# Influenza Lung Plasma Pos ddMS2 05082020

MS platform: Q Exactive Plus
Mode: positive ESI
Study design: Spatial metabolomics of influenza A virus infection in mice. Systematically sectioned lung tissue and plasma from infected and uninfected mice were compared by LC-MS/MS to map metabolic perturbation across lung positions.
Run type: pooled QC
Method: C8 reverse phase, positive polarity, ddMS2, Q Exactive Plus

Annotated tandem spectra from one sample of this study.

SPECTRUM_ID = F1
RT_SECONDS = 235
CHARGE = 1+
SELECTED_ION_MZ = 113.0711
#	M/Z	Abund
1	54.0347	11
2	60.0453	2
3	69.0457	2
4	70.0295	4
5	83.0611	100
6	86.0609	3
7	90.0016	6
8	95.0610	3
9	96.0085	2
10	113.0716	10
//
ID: The ion is C5H9N2O+. Confidence 1.00.
Ranked candidates for C5H8N2O [M+H]+: 2H-pyrimidin-1-ylmethanol, OCN1C=CC=NC1 (24%) | N#CCCN1COC1 (in silico) (3%) | none of these (73%)
Peak formulas, by exact mass: 54.0347 C3H4N+ (C2H5NO lost) | 83.0611 C4H7N2+ (CH2O lost) | 113.0716 C5H9N2O+ precursor

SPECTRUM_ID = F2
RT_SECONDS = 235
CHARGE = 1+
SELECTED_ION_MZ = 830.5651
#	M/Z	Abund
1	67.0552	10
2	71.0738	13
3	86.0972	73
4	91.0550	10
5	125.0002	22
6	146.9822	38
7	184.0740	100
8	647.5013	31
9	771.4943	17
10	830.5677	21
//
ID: The ion is C46H82NNaO8P+. Likely class: Glycerophospholipids. Confidence 0.92.
Peak formulas, by exact mass: 67.0552 C5H7+ | 86.0972 C5H12N+ | 91.0550 C7H7+ | 146.9822 C2H5NaO4P+ | 830.5677 C46H82NNaO8P+ precursor

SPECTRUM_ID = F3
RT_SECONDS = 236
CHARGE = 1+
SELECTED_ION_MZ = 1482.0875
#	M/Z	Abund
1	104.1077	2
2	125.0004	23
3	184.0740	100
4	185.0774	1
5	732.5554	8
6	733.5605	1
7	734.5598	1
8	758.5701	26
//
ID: Unassigned.

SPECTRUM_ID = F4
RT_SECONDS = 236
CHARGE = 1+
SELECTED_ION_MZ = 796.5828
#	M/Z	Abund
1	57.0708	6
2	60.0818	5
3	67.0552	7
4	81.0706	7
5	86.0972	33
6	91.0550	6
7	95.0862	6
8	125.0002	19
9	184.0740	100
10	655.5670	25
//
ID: The ion is C45H83NO8P+. Likely class: Glycerophospholipids. Confidence 0.94.
Peak formulas, by exact mass: 57.0708 C4H9+ | 60.0818 C3H10N+ | 67.0552 C5H7+ | 81.0706 C6H9+ | 86.0972 C5H12N+ | 91.0550 C7H7+ | 95.0862 C7H11+ | 125.0002 C2H6O4P+ | 184.0740 C5H15NO4P+

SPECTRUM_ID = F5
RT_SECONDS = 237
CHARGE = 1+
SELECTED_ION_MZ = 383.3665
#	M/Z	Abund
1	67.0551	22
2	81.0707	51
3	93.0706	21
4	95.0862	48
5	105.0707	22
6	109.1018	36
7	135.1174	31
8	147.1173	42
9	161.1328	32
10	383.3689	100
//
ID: The ion is C28H47+. Likely class: Steroids and steroid derivatives. Confidence 1.00.
Ranked candidates: Campesterol, CC(C)C(C)CCC(C)C1CCC2C3CC=C4CC(O)CCC4(C)C3CCC12C as [M+H-H2O]+ (26%) | 6alpha-hydroxycampestanol, CC(C)C(C)CCC(C)C1CCC2C3CC(O)C4CC(O)CCC4(C)C3CCC12C as [M+H-2H2O]+ (4%) | none of these (70%)
Peak formulas, by exact mass: 67.0551 C5H7+ | 81.0707 C6H9+ | 93.0706 C7H9+ | 95.0862 C7H11+ | 105.0707 C8H9+ | 109.1018 C8H13+ | 135.1174 C10H15+ | 147.1173 C11H15+ | 161.1328 C12H17+ | 383.3689 C28H47+ precursor
